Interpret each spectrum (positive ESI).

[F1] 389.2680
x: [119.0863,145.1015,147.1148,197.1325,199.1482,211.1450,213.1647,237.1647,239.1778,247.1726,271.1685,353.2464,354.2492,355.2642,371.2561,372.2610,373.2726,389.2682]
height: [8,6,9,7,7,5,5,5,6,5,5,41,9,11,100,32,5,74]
ion: [null,"C11H13+",null,"C15H17+","C15H19+",null,null,null,"C18H23+",null,"C18H23O2+","C24H33O2+ (2 H2O lost)",null,null,"C24H35O3+ (H2O lost)",null,null,"C24H37O4+ precursor"]
Assignment: Composition C24H37O4+; not identified further. Class: Steroids and steroid derivatives. Retention 4.7 min.
Possible structures (probability): 3beta-Hydroxy-11-oxo-5beta-chol-8-en-24-oic Acid, CC(CCC(=O)O)C1CCC2C3=C(C(=O)CC21C)C1(C)CCC(O)CC1CC3 as [M+H]+ (0.04); 3,12-Diketocholanic acid, CC(CCC(=O)O)C1CCC2C3CCC4CC(=O)CCC4(C)C3CC(=O)C12C as [M+H]+ (0.04); 3beta,7alpha,12alpha-Trihydroxychol-5-en-24-oic Acid, CC(CCC(=O)O)C1CCC2C3C(O)C=C4CC(O)CCC4(C)C3CC(O)C12C as [M+H-H2O]+ (0.03); something else (0.89)

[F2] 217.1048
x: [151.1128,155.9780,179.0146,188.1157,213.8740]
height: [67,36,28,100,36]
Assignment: No annotation. Retention 5.3 min.

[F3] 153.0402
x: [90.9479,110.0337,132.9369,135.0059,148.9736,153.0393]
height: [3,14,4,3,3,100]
ion: [null,"C4H4N3O+ (HNCO lost)",null,null,null,"C5H5N4O2+ precursor"]
Assignment: C5H5N4O2+; most likely C5H4N4O2 as [M+H]+. No structure assigned. Retention 0.6 min.
Possible structures for C5H4N4O2 [M+H]+ (probability): Oxypurinol, O=c1nc2[nH][nH]cc-2c(=O)[nH]1 (0.37); something else (0.63)

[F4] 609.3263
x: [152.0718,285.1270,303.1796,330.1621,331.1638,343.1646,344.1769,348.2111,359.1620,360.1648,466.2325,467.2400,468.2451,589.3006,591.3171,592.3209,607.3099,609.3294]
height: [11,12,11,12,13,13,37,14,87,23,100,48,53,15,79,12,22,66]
ion: [null,"C21H17O+",null,null,"C18H23N2O4+","C19H23N2O4+","C24H24O2+•","C15H30N3O6+","C24H23O3+",null,"C26H32N3O5+","C28H35O6+",null,null,"C33H43N4O6+ (H2O lost)",null,null,"C33H45N4O7+ precursor"]
Assignment: C33H45N4O7+; most likely C33H44N4O7 as [M+H]+. No structure assigned. Class: Tetrapyrroles and derivatives. Retention 3.7 min.

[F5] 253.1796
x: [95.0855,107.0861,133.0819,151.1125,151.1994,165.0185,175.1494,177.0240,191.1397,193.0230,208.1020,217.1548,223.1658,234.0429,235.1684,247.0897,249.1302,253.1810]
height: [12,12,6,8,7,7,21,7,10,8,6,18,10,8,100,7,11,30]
ion: ["C7H11+","C8H11+",null,null,null,null,null,null,null,null,null,null,null,null,"C15H23O2+ (H2O lost)",null,null,"C15H25O3+ precursor"]
Assignment: Composition C15H25O3+; not identified further. Retention 2.5 min.

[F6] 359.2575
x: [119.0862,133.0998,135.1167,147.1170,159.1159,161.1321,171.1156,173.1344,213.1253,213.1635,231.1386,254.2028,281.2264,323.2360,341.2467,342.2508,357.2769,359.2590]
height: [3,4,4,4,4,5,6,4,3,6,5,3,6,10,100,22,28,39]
ion: [null,"C10H13+",null,null,"C12H15+","C12H17+","C13H15+",null,null,"C16H21+",null,null,"C21H29+ (C2H6O3 lost)","C23H31O+ (2 H2O lost)","C23H33O2+ (H2O lost)",null,null,"C23H35O3+ precursor"]
Assignment: Composition C23H35O3+; not identified further. Class: Steroids and steroid derivatives. Retention 5.1 min.

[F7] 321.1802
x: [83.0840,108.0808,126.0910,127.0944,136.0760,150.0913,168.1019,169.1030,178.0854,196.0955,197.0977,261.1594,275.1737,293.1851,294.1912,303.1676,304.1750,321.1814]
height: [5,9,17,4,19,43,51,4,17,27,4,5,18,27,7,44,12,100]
ion: [null,"C7H10N+","C7H12NO+",null,"C8H10NO+","C9H12NO+","C9H14NO2+",null,"C10H12NO2+","C10H14NO3+",null,"C15H21N2O2+ (C2H4O2 lost)","C16H23N2O2+ (CH2O2 lost)","C16H25N2O3+ (CO lost)",null,"C17H23N2O3+ (H2O lost)",null,"C17H25N2O4+ precursor"]
Assignment: C17H25N2O4+; most likely C17H24N2O4 as [M+H]+. No structure assigned. Retention 3.7 min.

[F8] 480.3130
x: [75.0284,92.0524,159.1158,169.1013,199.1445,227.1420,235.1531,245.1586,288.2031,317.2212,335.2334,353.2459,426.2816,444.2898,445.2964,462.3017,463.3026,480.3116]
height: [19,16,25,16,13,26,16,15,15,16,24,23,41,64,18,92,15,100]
ion: [null,"C3H10NS+","C12H15+","C13H13+",null,"C16H19O+",null,null,null,null,null,"C24H33O2+","C27H40NOS+ (3 H2O lost)","C27H42NO2S+ (2 H2O lost)",null,"C27H44NO3S+ (H2O lost)",null,"C27H46NO4S+ precursor"]
Assignment: Composition C27H46NO4S+; not identified further. Class: Steroids and steroid derivatives. Retention 5.4 min.

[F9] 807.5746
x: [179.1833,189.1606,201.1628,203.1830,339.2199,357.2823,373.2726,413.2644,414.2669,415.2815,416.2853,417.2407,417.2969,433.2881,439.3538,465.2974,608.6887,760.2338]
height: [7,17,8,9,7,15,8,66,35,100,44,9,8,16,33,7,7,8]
ion: [null,null,"C15H21+",null,null,null,"C24H37O3+","C24H38NaO4+",null,null,null,"C28H33O3+",null,"C33H37+",null,null,null,null]
Assignment: Composition C48H80NaO8+; not identified further. Retention 6.8 min.

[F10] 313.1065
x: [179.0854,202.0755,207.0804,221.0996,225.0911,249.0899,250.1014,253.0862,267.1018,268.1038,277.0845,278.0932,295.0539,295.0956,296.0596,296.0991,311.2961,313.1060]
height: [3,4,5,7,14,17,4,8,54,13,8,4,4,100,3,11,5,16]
ion: [null,null,"C15H11O+",null,"C15H13O2+ (C3H4O3 lost)","C17H13O2+ (CH2O2 + H2O lost)",null,"C16H13O3+ (C2H4O2 lost)","C17H15O3+ (CH2O2 lost)",null,"C18H13O3+ (2 H2O lost)",null,null,"C18H15O4+ (H2O lost)",null,null,null,"C18H17O5+ precursor"]
Assignment: Composition C18H17O5+; not identified further. Retention 3.4 min.

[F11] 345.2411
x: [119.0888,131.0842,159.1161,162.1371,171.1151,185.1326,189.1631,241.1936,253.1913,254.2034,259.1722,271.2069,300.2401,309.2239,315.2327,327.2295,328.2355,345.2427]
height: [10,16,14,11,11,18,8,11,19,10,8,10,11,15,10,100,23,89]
ion: [null,"C10H11+","C12H15+",null,null,"C14H17+","C14H21+","C18H25+",null,null,null,null,null,null,null,"C22H31O2+ (H2O lost)",null,"C22H33O3+ precursor"]
Assignment: Composition C22H33O3+; not identified further. Retention 4.4 min.

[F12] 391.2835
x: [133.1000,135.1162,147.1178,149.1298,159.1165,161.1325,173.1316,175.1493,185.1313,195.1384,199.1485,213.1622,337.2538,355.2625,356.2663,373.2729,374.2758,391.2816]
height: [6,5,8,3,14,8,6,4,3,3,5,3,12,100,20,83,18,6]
ion: ["C10H13+","C10H15+",null,null,"C12H15+","C12H17+","C13H17+",null,null,null,null,null,null,"C24H35O2+ (2 H2O lost)",null,"C24H37O3+ (H2O lost)",null,"C24H39O4+ precursor"]
Assignment: Composition C24H39O4+; not identified further. Class: Steroids and steroid derivatives. Retention 5.0 min.

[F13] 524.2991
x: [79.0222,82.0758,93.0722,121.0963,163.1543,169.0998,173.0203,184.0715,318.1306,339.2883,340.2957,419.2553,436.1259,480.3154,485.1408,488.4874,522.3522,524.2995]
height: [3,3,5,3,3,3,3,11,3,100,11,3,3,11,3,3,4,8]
ion: [null,null,null,null,null,null,null,"C9H12O4+•",null,"C21H39O3+",null,null,null,null,null,null,null,"C24H47NO9P+ precursor"]
Assignment: Composition C24H47NO9P+; not identified further. Retention 7.5 min.

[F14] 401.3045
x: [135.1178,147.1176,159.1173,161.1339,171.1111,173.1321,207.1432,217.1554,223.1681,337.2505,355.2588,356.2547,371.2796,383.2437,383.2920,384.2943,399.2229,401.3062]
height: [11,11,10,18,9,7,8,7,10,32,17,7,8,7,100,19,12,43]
ion: [null,null,null,null,null,"C13H17+",null,null,"C14H23O2+","C24H33O+ (C2H8O2 lost)",null,null,null,null,"C26H39O2+ (H2O lost)",null,null,"C26H41O3+ precursor"]
Assignment: Composition C26H41O3+; not identified further. Retention 6.5 min.

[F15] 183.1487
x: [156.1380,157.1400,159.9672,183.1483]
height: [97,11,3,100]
ion: ["C9H18NO+ (HCN lost)",null,null,"C10H19N2O+ precursor"]
Assignment: C10H19N2O+; most likely C10H18N2O as [M+H]+. No structure assigned. Retention 3.4 min.

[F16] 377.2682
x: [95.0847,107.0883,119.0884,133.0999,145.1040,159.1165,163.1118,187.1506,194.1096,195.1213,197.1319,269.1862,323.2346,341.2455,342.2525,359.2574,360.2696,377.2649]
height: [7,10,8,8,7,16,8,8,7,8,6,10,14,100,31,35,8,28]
ion: ["C7H11+",null,null,"C10H13+",null,"C12H15+","C11H15O+",null,null,null,"C15H17+",null,"C23H31O+ (3 H2O lost)","C23H33O2+ (2 H2O lost)","C23H34O2+•","C23H35O3+ (H2O lost)",null,"C23H37O4+ precursor"]
Assignment: Composition C23H37O4+; not identified further. Retention 4.9 min.

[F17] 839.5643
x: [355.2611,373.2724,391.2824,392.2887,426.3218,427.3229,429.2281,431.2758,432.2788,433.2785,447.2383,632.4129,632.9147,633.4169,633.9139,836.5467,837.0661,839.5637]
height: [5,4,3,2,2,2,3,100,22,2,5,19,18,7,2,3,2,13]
ion: [null,"C24H37O3+",null,null,null,null,null,null,null,null,"C25H35O7+",null,null,null,null,null,null,"C48H80NaO10+ precursor"]
Assignment: Composition C48H80NaO10+; not identified further. Class: Steroids and steroid derivatives. Retention 5.2 min.

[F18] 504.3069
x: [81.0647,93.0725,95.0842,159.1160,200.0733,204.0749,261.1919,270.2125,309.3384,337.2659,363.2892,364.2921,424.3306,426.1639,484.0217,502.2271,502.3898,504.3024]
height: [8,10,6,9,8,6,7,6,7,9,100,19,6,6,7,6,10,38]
ion: [null,null,null,"C12H15+",null,null,null,null,null,null,"C23H39O3+",null,null,null,null,null,null,"C25H47NO7P+ precursor"]
Assignment: LPE 20:3, C25H46NO7P, [M+H]+; lysophosphatidylethanolamine by its class-specific fragments. Retention 7.4 min.

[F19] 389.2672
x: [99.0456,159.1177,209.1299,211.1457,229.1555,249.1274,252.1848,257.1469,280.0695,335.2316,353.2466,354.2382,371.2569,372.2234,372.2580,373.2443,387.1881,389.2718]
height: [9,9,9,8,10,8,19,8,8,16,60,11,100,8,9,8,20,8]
ion: [null,null,null,null,null,null,null,null,null,null,"C24H33O2+ (2 H2O lost)",null,"C24H35O3+ (H2O lost)",null,null,null,null,null]
Assignment: Composition C24H37O4+; not identified further. Class: Steroids and steroid derivatives. Retention 3.7 min.

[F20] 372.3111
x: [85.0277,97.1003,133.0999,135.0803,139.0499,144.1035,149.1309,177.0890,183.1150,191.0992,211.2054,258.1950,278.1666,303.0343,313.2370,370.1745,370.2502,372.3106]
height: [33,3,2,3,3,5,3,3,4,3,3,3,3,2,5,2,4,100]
ion: ["C4H5O2+","C7H13+","C10H13+","C9H11O+",null,null,"C11H17+",null,null,null,"C14H27O+",null,null,null,"C18H33O4+ (C3H9N lost)",null,null,"C21H42NO4+ precursor"]
Assignment: Composition C21H42NO4+; not identified further. Class: Fatty Acyls. Retention 7.0 min.

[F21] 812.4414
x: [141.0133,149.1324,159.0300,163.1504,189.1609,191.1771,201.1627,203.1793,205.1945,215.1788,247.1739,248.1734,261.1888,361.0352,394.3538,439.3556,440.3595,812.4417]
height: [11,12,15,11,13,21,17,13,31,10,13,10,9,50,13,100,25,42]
ion: [null,"C11H17+","C9H5NO2+•",null,null,null,"C15H21+","C15H23+","C15H25+","C16H23+",null,null,null,null,null,"C30H47O2+",null,"C41H66NO15+ precursor"]
Assignment: Composition C41H66NO15+; not identified further. Class: Prenol lipids. Retention 6.8 min.

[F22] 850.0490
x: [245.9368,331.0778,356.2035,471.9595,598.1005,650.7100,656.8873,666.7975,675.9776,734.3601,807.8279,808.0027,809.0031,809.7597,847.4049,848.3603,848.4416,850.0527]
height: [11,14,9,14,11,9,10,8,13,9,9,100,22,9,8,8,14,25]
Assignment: No annotation. Retention 3.5 min.

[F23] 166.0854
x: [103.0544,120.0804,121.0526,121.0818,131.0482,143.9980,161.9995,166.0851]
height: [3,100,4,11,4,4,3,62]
ion: [null,"C8H10N+ phenylalanine immonium",null,null,null,null,null,"C9H12NO2+ precursor"]
Assignment: Best structure, with high confidence: Phenylalanine, NC(Cc1ccccc1)C(=O)O (C9H11NO2, [M+H]+). Retention 1.3 min.
Possible structures for C9H11NO2 [M+H]+ (probability): Phenylalanine, NC(Cc1ccccc1)C(=O)O (0.92); something else (0.08)

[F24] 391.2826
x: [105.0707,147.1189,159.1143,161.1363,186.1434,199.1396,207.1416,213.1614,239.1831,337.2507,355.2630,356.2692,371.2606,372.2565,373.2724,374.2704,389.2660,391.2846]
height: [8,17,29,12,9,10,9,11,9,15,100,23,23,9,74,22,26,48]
ion: [null,null,null,null,null,null,null,null,null,"C24H33O+ (3 H2O lost)","C24H35O2+ (2 H2O lost)",null,null,null,"C24H37O3+ (H2O lost)",null,null,"C24H39O4+ precursor"]
Assignment: Composition C24H39O4+; not identified further. Class: Steroids and steroid derivatives. Retention 6.0 min.

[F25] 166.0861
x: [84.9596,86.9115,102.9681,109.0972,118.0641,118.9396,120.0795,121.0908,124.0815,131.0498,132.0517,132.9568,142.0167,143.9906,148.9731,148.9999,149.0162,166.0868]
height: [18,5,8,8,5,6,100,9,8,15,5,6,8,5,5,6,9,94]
ion: [null,null,null,null,"C8H8N+ (CH4O2 lost)",null,"C8H10N+ (CH2O2 lost)",null,null,null,null,null,null,null,null,null,null,"C9H12NO2+ precursor"]
Assignment: C9H12NO2+; most likely C9H11NO2 as [M+H]+. No structure assigned. Retention 0.9 min.
Possible structures for C9H11NO2 [M+H]+ (probability): Phenylalanine, NC(Cc1ccccc1)C(=O)O (0.38); 2,3,5,6-tetrahydro-1H-indole-2-carboxylic acid, O=C(O)C1CC2=CCCC=C2N1 (0.03); something else (0.59)

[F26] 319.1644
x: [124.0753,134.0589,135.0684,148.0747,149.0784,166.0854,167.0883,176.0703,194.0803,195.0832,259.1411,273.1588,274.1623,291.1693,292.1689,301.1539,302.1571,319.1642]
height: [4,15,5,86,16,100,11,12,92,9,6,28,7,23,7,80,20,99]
ion: ["C7H10NO+","C8H8NO+",null,"C9H10NO+",null,"C9H12NO2+",null,"C10H10NO2+","C10H12NO3+",null,null,"C16H21N2O2+ (CH2O2 lost)",null,"C16H23N2O3+ (CO lost)",null,"C17H21N2O3+ (H2O lost)",null,"C17H23N2O4+ precursor"]
Assignment: Composition C17H23N2O4+; not identified further. Retention 3.6 min.

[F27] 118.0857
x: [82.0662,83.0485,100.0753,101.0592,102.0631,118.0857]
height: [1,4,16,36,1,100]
ion: [null,"C5H7O+ (H2O + NH3 lost)","C5H10NO+ (H2O lost)","C5H9O2+ (NH3 lost)",null,"C5H12NO2+ precursor"]
Assignment: Composition C5H12NO2+; not identified further. Retention 0.3 min.

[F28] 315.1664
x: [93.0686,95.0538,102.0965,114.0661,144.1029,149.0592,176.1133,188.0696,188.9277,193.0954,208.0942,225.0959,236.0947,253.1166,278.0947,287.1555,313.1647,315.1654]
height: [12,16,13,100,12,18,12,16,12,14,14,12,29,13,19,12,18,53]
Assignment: No confident match or formula. Retention 2.2 min.

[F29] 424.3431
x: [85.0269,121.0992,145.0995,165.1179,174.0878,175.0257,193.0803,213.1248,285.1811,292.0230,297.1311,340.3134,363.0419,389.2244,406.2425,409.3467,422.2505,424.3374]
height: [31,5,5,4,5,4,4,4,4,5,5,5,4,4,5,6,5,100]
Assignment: Unknown. Retention 7.7 min.

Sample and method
Source: Mus musculus
Mass spectrometer: maXis
Preparation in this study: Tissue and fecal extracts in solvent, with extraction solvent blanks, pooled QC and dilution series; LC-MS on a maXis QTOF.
Data set: CalTech murine model autism study
